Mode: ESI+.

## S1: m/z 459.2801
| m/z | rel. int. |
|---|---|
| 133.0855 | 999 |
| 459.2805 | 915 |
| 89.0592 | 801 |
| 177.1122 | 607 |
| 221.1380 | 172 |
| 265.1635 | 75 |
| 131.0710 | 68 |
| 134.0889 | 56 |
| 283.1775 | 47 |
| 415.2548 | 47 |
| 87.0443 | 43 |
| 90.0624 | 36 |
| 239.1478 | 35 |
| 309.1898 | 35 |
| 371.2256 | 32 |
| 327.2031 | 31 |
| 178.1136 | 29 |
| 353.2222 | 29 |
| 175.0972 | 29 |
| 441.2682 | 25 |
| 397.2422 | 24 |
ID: decaethylene glycol, C20H42O11, [M+H]+, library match (level 2). SMILES OCCOCCOCCOCCOCCOCCOCCOCCOCCOCCO. Eluted at 2.5 min.
Peak formulas, by exact mass: m/z 459.2805 precursor | m/z 441.2682 C20H41O10+ loss of H2O | m/z 415.2548 C18H39O10+ loss of C2H4O | m/z 397.2422 C18H37O9+ loss of C2H6O2 | m/z 371.2256 C16H35O9+ loss of C4H8O2 | m/z 309.1898 C14H29O7+ | m/z 265.1635 C12H25O6+ | m/z 239.1478 C10H23O6+ | m/z 221.1380 C10H21O5+ | m/z 177.1122 C8H17O4+ | m/z 133.0855 C6H13O3+ | m/z 131.0710 C6H11O3+ | m/z 89.0592 C4H9O2+ | m/z 87.0443 C4H7O2+

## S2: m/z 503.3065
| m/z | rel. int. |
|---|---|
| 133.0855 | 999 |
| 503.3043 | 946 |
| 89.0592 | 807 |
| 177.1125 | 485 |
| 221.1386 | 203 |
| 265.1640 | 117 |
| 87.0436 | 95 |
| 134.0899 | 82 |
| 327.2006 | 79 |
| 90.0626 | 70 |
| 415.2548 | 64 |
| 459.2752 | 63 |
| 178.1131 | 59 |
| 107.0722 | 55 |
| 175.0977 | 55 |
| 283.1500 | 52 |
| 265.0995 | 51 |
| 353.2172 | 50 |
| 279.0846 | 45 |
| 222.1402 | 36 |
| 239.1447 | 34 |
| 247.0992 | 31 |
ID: Tentative: undecaethylene glycol (C22H46O12, [M+H]+), OCCOCCOCCOCCOCCOCCOCCOCCOCCOCCOCCO, or a close isomer. Belongs to Organooxygen compounds. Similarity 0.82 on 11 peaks. Eluted at 2.6 min.
Peak formulas, by exact mass: m/z 503.3043 precursor | m/z 327.2006 C14H31O8+ | m/z 265.1640 C12H25O6+ | m/z 221.1386 C10H21O5+ | m/z 177.1125 C8H17O4+ | m/z 133.0855 C6H13O3+ | m/z 89.0592 C4H9O2+ | m/z 87.0436 C4H7O2+

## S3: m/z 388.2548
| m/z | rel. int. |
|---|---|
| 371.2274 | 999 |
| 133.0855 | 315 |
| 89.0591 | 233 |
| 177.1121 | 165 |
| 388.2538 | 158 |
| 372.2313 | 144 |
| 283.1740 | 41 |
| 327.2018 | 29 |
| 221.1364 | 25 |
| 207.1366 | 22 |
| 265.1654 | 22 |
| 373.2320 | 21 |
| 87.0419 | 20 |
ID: Best structure, with high confidence: Octaethylene glycol, OCCOCCOCCOCCOCCOCCOCCOCCO (C16H34O9, [M+NH4]+). Eluted at 2.2 min.
Peak formulas, by exact mass: m/z 388.2538 precursor | m/z 371.2274 C16H35O9+ loss of NH3 | m/z 283.1740 C12H27O7+ | m/z 177.1121 C8H17O4+ | m/z 133.0855 C6H13O3+ | m/z 89.0591 C4H9O2+
Chance of each structure for C16H34O9 [M+NH4]+: Octaethylene glycol, OCCOCCOCCOCCOCCOCCOCCOCCO: 0.91 | something else: 0.09

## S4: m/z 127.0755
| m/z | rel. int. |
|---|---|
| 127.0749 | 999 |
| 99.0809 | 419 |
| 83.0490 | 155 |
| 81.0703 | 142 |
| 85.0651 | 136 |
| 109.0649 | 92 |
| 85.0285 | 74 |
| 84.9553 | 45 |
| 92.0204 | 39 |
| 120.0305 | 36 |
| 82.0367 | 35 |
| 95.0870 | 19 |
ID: Composition C7H11O2+; not identified further. Eluted at 0.6 min.
Peak formulas, by exact mass: m/z 127.0749 precursor | m/z 109.0649 C7H9O+ loss of H2O | m/z 99.0809 C6H11O+ loss of CO | m/z 85.0651 C5H9O+ loss of C2H2O | m/z 85.0285 C4H5O2+ loss of C3H6 | m/z 83.0490 C5H7O+ loss of C2H4O | m/z 81.0703 C6H9+ loss of CH2O2

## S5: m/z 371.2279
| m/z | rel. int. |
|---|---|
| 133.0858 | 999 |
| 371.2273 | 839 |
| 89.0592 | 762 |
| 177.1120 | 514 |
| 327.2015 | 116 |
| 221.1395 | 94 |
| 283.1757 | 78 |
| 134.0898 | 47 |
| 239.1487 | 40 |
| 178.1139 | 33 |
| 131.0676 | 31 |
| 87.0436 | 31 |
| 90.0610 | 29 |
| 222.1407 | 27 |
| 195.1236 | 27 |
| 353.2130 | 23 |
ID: Composition C16H35O9+; not identified further. Class: Organooxygen compounds. Eluted at 2.2 min.
Peak formulas, by exact mass: m/z 371.2273 precursor | m/z 327.2015 C14H31O8+ loss of C2H4O | m/z 283.1757 C12H27O7+ loss of C4H8O2 | m/z 239.1487 C10H23O6+ | m/z 177.1120 C8H17O4+ | m/z 133.0858 C6H13O3+ | m/z 89.0592 C4H9O2+

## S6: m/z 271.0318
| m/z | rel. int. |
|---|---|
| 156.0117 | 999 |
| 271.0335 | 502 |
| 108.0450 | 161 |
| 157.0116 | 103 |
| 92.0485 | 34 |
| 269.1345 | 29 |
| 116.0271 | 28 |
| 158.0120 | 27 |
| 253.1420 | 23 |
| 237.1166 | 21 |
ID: [M+H]+, C9H10N4O2S2, Cc1nnc(NS(=O)(=O)c2ccc(N)cc2)s1, sulfamethizole [level 2]. Belongs to Benzene and substituted derivatives. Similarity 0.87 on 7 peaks. Eluted at 2.1 min.
Peak formulas, by exact mass: m/z 271.0335 precursor | m/z 156.0117 C6H6NO2S+ | m/z 116.0271 C3H6N3S+ | m/z 108.0450 C6H6NO+ | m/z 92.0485 C6H6N+

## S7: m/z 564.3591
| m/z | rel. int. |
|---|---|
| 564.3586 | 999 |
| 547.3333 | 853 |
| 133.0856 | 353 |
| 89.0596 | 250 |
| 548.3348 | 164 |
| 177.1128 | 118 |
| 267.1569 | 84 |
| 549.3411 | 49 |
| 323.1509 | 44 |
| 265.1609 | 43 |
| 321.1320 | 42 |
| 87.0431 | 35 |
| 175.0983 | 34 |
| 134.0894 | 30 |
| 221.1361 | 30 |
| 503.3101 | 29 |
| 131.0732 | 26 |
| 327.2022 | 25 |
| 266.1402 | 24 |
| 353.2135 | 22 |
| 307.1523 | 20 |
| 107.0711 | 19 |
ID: Best structure, with high confidence: dodecaethylene glycol, OCCOCCOCCOCCOCCOCCOCCOCCOCCOCCOCCOCCO (C24H50O13, [M+NH4]+). Eluted at 2.7 min.
Peak formulas, by exact mass: m/z 564.3586 precursor | m/z 547.3333 C24H51O13+ loss of NH3 | m/z 177.1128 C8H17O4+ | m/z 133.0856 C6H13O3+ | m/z 89.0596 C4H9O2+ | m/z 87.0431 C4H7O2+
Chance of each structure for C24H50O13 [M+NH4]+: dodecaethylene glycol, OCCOCCOCCOCCOCCOCCOCCOCCOCCOCCOCCOCCO: 0.95 | something else: 0.05

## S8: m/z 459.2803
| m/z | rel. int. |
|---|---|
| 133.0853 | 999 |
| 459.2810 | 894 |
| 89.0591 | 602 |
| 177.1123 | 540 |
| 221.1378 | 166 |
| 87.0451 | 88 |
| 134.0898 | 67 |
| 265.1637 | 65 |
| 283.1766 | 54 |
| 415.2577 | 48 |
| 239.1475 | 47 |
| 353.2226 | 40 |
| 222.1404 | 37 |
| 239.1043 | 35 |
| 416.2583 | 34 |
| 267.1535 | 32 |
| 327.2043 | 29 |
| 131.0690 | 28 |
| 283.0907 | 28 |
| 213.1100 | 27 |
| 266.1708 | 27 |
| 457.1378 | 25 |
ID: Formula C20H42O11, ion [M+H]+. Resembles decaethylene glycol (OCCOCCOCCOCCOCCOCCOCCOCCOCCOCCO) but not peak for peak; possibly an isomer. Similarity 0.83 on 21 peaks. Eluted at 2.5 min.
Peak formulas, by exact mass: m/z 459.2810 precursor | m/z 265.1637 C12H25O6+ | m/z 239.1475 C10H23O6+ | m/z 221.1378 C10H21O5+ | m/z 177.1123 C8H17O4+ | m/z 133.0853 C6H13O3+ | m/z 89.0591 C4H9O2+

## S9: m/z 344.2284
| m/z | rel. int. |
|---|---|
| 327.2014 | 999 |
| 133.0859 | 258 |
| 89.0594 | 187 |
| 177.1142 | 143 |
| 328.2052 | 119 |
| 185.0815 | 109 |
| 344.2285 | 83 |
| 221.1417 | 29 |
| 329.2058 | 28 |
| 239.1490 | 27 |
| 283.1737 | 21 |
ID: Best structure, with high confidence: heptaethylene glycol, OCCOCCOCCOCCOCCOCCOCCO (C14H30O8, [M+NH4]+). Class: Organooxygen compounds. Eluted at 2.0 min.
Peak formulas, by exact mass: m/z 344.2285 precursor | m/z 327.2014 C14H31O8+ loss of NH3 | m/z 185.0815 C9H13O4+ | m/z 177.1142 C11H15NO+• | m/z 133.0859 C6H13O3+ | m/z 89.0594 C4H9O2+
Chance of each structure for C14H30O8 [M+NH4]+: heptaethylene glycol, OCCOCCOCCOCCOCCOCCOCCO: 0.97 | something else: 0.03

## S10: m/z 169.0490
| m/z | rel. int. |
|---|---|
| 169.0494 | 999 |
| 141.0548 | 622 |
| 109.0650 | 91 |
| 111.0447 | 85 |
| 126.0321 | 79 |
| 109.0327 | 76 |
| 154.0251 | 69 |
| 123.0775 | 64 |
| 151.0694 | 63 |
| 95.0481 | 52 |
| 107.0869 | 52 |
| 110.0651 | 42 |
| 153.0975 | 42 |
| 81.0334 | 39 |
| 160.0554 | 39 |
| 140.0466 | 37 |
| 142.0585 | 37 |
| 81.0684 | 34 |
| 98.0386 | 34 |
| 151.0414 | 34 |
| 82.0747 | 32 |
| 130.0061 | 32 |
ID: C8H9O4+; most likely C8H8O4 as [M+H]+. No structure assigned. Eluted at 1.3 min.
Peak formulas, by exact mass: m/z 169.0494 precursor | m/z 154.0251 C7H6O4+• | m/z 141.0548 C7H9O3+ loss of CO | m/z 111.0447 C6H7O2+ loss of C2H2O2 | m/z 95.0481 C6H7O+ loss of C2H2O3 | m/z 81.0334 C5H5O+ loss of C3H4O3
Chance of each structure for C8H8O4 [M+H]+: 2,6-Dimethoxyquinone, COC1=CC(=O)C=C(OC)C1=O: 0.22 | 3-methoxy-6-methylcyclohex-5-ene-1,2,4-trione, COC1C(=O)C=C(C)C(=O)C1=O: 0.03 | something else: 0.75

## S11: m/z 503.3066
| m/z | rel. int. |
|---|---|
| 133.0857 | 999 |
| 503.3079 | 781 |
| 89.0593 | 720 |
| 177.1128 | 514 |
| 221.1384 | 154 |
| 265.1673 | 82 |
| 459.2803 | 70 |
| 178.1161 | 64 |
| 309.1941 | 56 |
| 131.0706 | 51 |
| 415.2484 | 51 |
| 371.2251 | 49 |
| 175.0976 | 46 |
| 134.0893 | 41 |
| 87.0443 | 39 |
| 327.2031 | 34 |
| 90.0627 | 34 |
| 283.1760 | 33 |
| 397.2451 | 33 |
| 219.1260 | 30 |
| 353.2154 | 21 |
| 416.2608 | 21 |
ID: undecaethylene glycol, C22H46O12, [M+H]+, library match (level 2). SMILES OCCOCCOCCOCCOCCOCCOCCOCCOCCOCCOCCO. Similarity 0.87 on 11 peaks. Eluted at 2.6 min.
Peak formulas, by exact mass: m/z 503.3079 precursor | m/z 459.2803 C20H43O11+ loss of C2H4O | m/z 221.1384 C10H21O5+ | m/z 177.1128 C8H17O4+ | m/z 133.0857 C6H13O3+ | m/z 131.0706 C6H11O3+ | m/z 89.0593 C4H9O2+ | m/z 87.0443 C4H7O2+

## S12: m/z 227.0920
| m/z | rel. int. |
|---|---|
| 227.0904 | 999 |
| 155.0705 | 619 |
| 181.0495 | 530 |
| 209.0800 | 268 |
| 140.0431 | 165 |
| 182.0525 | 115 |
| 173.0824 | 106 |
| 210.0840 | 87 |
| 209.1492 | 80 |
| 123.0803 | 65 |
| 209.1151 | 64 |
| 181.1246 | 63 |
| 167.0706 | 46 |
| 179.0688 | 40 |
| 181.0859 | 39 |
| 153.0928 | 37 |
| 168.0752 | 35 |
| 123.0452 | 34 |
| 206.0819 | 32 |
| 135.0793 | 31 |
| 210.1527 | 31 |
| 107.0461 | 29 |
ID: C11H15O5+; most likely C11H14O5 as [M+H]+. No structure assigned. Eluted at 2.1 min.
Peak formulas, by exact mass: m/z 227.0904 precursor | m/z 209.0800 C11H13O4+ loss of H2O | m/z 181.0859 C10H13O3+ loss of CH2O2 | m/z 181.0495 C9H9O4+ loss of C2H6O | m/z 167.0706 C9H11O3+ loss of C2H4O2 | m/z 155.0705 C8H11O3+ loss of C3H4O2 | m/z 135.0793 C9H11O+ loss of C2H4O4 | m/z 123.0803 C8H11O+
Chance of each structure for C11H14O5 [M+H]+: COc1cc(C(=O)CCO)cc(OC)c1O: 0.33 | 3-hydroxy-1-(2-hydroxy-4,5-dimethoxyphenyl)propan-1-one, COc1cc(O)c(C(=O)CCO)cc1OC: 0.15 | 3-hydroxy-1-(3-hydroxy-4,5-dimethoxyphenyl)propan-1-one, COc1cc(C(=O)CCO)cc(O)c1OC: 0.06 | 3-hydroxy-1-(2-hydroxy-4,6-dimethoxyphenyl)propan-1-one, COc1cc(O)c(C(=O)CCO)c(OC)c1: 0.03 | something else: 0.43

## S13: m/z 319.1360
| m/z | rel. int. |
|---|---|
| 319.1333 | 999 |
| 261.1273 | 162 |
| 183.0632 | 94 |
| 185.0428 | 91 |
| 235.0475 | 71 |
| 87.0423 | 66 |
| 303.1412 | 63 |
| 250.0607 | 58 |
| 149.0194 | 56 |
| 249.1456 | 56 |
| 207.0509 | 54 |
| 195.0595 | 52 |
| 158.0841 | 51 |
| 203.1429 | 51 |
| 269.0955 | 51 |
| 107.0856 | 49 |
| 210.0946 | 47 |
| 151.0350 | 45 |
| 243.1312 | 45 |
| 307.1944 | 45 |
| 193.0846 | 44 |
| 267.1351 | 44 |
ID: No annotation. Eluted at 1.8 min.

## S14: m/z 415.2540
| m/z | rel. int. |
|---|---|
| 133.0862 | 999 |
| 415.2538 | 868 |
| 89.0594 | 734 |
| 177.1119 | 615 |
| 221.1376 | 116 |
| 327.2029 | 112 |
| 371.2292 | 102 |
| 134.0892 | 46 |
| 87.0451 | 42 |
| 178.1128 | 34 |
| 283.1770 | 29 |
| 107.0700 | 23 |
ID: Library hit: Nonaethylene glycol; C18H38O10; [M+H]+; OCCOCCOCCOCCOCCOCCOCCOCCOCCO. Belongs to Organic oxygen compounds > Organooxygen compounds. Eluted at 2.4 min.
Peak formulas, by exact mass: m/z 415.2538 precursor | m/z 221.1376 C10H21O5+ | m/z 177.1119 C8H17O4+ | m/z 133.0862 C6H13O3+ | m/z 107.0700 C4H11O3+ | m/z 89.0594 C4H9O2+

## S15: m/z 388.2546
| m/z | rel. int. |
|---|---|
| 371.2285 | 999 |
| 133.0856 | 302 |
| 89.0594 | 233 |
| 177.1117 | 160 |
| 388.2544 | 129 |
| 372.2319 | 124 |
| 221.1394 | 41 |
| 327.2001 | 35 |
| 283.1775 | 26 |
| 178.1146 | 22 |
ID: Best structure, with high confidence: Octaethylene glycol, OCCOCCOCCOCCOCCOCCOCCOCCO (C16H34O9, [M+NH4]+). Class: Organooxygen compounds. Eluted at 2.2 min.
Peak formulas, by exact mass: m/z 388.2544 precursor | m/z 371.2285 C16H35O9+ loss of NH3 | m/z 177.1117 C8H17O4+ | m/z 133.0856 C6H13O3+ | m/z 89.0594 C4H9O2+
Chance of each structure for C16H34O9 [M+NH4]+: Octaethylene glycol, OCCOCCOCCOCCOCCOCCOCCOCCO: 0.91 | something else: 0.09

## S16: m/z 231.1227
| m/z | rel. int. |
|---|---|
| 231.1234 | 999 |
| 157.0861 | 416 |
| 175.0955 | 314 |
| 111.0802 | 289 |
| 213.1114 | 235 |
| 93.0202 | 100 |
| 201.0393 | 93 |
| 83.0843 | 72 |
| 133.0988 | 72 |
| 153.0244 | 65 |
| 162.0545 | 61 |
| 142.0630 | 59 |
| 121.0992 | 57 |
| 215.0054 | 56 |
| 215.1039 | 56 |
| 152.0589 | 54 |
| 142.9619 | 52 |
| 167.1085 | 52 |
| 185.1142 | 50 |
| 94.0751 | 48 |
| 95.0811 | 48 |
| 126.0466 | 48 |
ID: Composition C11H19O5+; not identified further. Eluted at 2.4 min.
Peak formulas, by exact mass: m/z 231.1234 precursor | m/z 213.1114 C11H17O4+ loss of H2O | m/z 175.0955 C8H15O4+ loss of C3H4O | m/z 157.0861 C8H13O3+ loss of C3H6O2 | m/z 126.0466 C10H6+• | m/z 111.0802 C7H11O+

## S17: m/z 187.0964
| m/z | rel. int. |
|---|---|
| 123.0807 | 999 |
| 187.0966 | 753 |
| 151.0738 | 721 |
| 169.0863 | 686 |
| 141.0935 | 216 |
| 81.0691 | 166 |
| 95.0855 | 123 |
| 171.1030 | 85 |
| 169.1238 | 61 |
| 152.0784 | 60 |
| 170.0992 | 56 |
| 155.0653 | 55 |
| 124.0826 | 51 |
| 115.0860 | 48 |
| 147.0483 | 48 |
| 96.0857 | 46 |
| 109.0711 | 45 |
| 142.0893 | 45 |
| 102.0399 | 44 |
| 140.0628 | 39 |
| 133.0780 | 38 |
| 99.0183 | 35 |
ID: C9H15O4+; most likely C9H14O4 as [M+H]+. No structure assigned. Eluted at 1.9 min.
Peak formulas, by exact mass: m/z 187.0966 precursor | m/z 169.0863 C9H13O3+ loss of H2O | m/z 123.0807 C8H11O+ loss of CH2O2 + H2O | m/z 95.0855 C7H11+ loss of C2H4O4 | m/z 81.0691 C6H9+
Chance of each structure for C9H14O4 [M+H]+: 3-(7-oxooxepan-2-yl)propanoic acid, O=C(O)CCC1CCCCC(=O)O1: 0.06 | something else: 0.94

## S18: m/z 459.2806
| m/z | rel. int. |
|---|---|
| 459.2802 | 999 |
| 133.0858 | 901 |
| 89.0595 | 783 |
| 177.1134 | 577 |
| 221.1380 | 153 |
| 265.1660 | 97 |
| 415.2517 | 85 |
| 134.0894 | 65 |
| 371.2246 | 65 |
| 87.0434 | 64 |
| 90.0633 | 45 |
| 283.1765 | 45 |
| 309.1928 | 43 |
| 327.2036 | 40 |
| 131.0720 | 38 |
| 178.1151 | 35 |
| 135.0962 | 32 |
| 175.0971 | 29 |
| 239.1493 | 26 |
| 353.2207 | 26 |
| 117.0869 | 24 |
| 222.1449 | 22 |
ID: [M+H]+ of decaethylene glycol (C20H42O11); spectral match. OCCOCCOCCOCCOCCOCCOCCOCCOCCOCCO. Class: Organic oxygen compounds > Organooxygen compounds. Eluted at 2.5 min.
Peak formulas, by exact mass: m/z 459.2802 precursor | m/z 415.2517 C18H39O10+ loss of C2H4O | m/z 239.1493 C10H23O6+ | m/z 221.1380 C10H21O5+ | m/z 175.0971 C8H15O4+ | m/z 133.0858 C6H13O3+ | m/z 89.0595 C4H9O2+ | m/z 87.0434 C4H7O2+

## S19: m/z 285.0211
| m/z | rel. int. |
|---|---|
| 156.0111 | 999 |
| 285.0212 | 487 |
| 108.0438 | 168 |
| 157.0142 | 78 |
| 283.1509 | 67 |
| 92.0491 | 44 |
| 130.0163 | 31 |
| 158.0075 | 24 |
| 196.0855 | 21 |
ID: Putatively Sulfachloropyridazine (C10H9ClN4O2S, [M+H]+): Nc1ccc(S(=O)(=O)Nc2ccc(Cl)nn2)cc1 Ambiguous: Sulfaclozine (Nc1ccc(S(=O)(=O)Nc2cncc(Cl)n2)cc1) fits too. Class: Benzenoids > Benzene and substituted derivatives. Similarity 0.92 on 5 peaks. Eluted at 2.5 min.
Peak formulas, by exact mass: m/z 285.0212 precursor | m/z 156.0111 C6H6NO2S+ | m/z 130.0163 C4H5ClN3+ | m/z 108.0438 C6H6NO+ | m/z 92.0491 C6H6N+

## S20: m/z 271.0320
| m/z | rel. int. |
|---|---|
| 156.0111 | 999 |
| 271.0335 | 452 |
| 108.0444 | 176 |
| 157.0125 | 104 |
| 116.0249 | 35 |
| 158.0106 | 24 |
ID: sulfamethizole, C9H10N4O2S2, [M+H]+, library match (level 2). SMILES Cc1nnc(NS(=O)(=O)c2ccc(N)cc2)s1. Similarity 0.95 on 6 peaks. Eluted at 2.1 min.
Peak formulas, by exact mass: m/z 271.0335 precursor | m/z 156.0111 C6H6NO2S+ | m/z 108.0444 C6H6NO+

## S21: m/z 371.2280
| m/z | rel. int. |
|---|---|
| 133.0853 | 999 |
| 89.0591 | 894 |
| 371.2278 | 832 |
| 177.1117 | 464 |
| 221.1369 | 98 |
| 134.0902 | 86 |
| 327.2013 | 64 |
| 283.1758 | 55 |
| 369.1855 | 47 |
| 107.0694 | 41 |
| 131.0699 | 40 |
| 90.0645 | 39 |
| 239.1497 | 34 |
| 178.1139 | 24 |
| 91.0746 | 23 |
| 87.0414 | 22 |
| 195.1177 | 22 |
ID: Composition C16H35O9+; not identified further. Eluted at 2.2 min.
Peak formulas, by exact mass: m/z 371.2278 precursor | m/z 327.2013 C14H31O8+ loss of C2H4O | m/z 283.1758 C12H27O7+ loss of C4H8O2 | m/z 177.1117 C8H17O4+ | m/z 133.0853 C6H13O3+ | m/z 107.0694 C4H11O3+ | m/z 89.0591 C4H9O2+

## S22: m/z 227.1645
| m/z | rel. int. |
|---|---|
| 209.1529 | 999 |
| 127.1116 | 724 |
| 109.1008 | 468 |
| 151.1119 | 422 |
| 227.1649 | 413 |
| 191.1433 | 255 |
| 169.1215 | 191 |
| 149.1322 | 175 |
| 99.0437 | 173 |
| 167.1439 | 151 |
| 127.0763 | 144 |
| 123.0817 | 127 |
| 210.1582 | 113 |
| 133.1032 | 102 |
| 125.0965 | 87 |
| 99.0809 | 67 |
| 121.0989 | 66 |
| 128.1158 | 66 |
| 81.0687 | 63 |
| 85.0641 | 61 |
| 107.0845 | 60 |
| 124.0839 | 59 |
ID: Composition C13H23O3+; not identified further. Eluted at 2.7 min.
Peak formulas, by exact mass: m/z 227.1649 precursor | m/z 209.1529 C13H21O2+ loss of H2O | m/z 191.1433 C13H19O+ loss of 2 H2O | m/z 169.1215 C10H17O2+ loss of C3H6O | m/z 151.1119 C10H15O+ loss of C3H8O2 | m/z 149.1322 C11H17+ loss of C2H6O3 | m/z 127.1116 C8H15O+ | m/z 125.0965 C8H13O+ | m/z 109.1008 C8H13+ | m/z 107.0845 C8H11+ | m/z 99.0809 C6H11O+ | m/z 99.0437 C5H7O2+ | m/z 85.0641 C5H9O+ | m/z 81.0687 C6H9+

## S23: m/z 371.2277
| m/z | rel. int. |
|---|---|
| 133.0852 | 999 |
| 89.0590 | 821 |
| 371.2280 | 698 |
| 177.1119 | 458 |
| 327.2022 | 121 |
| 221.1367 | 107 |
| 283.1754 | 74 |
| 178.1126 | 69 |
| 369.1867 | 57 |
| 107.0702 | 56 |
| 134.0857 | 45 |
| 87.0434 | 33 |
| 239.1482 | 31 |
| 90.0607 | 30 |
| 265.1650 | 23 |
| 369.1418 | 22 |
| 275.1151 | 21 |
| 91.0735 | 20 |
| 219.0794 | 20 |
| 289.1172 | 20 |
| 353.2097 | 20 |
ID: Composition C16H35O9+; not identified further. Class: Organooxygen compounds. Eluted at 2.2 min.
Peak formulas, by exact mass: m/z 371.2280 precursor | m/z 327.2022 C14H31O8+ loss of C2H4O | m/z 283.1754 C12H27O7+ loss of C4H8O2 | m/z 177.1119 C8H17O4+ | m/z 133.0852 C6H13O3+ | m/z 107.0702 C4H11O3+ | m/z 89.0590 C4H9O2+

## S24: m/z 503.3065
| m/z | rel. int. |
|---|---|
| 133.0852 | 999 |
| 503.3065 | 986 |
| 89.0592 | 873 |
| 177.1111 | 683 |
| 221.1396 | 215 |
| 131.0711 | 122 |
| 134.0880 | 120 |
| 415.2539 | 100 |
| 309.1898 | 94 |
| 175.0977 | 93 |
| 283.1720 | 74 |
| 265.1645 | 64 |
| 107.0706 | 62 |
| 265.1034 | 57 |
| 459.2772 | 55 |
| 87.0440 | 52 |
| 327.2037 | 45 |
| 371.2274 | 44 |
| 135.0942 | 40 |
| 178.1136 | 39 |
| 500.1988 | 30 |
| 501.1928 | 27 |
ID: Tentative: undecaethylene glycol (C22H46O12, [M+H]+), C(COCCOCCOCCOCCO)OCCOCCOCCOCCOCCOCCO, or a close isomer. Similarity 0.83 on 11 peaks. Eluted at 2.6 min.
Peak formulas, by exact mass: m/z 503.3065 precursor | m/z 265.1645 C12H25O6+ | m/z 177.1111 C8H17O4+ | m/z 133.0852 C6H13O3+ | m/z 107.0706 C4H11O3+ | m/z 89.0592 C4H9O2+ | m/z 87.0440 C4H7O2+

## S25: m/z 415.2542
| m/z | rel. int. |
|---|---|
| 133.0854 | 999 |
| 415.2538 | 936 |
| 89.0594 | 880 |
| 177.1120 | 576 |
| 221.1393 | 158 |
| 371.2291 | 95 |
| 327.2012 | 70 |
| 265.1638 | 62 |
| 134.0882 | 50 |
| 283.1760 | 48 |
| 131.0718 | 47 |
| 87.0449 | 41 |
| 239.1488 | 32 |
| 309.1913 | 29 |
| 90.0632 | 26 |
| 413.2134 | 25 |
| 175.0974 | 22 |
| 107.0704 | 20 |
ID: Neutral formula C18H38O10 ([M+H]+); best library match Nonaethylene glycol, SMILES OCCOCCOCCOCCOCCOCCOCCOCCOCCO. Compound class: Organooxygen compounds. Eluted at 2.4 min.
Peak formulas, by exact mass: m/z 415.2538 precursor | m/z 327.2012 C14H31O8+ loss of C4H8O2 | m/z 309.1913 C14H29O7+ | m/z 265.1638 C12H25O6+ | m/z 239.1488 C10H23O6+ | m/z 177.1120 C8H17O4+ | m/z 133.0854 C6H13O3+ | m/z 107.0704 C4H11O3+ | m/z 89.0594 C4H9O2+
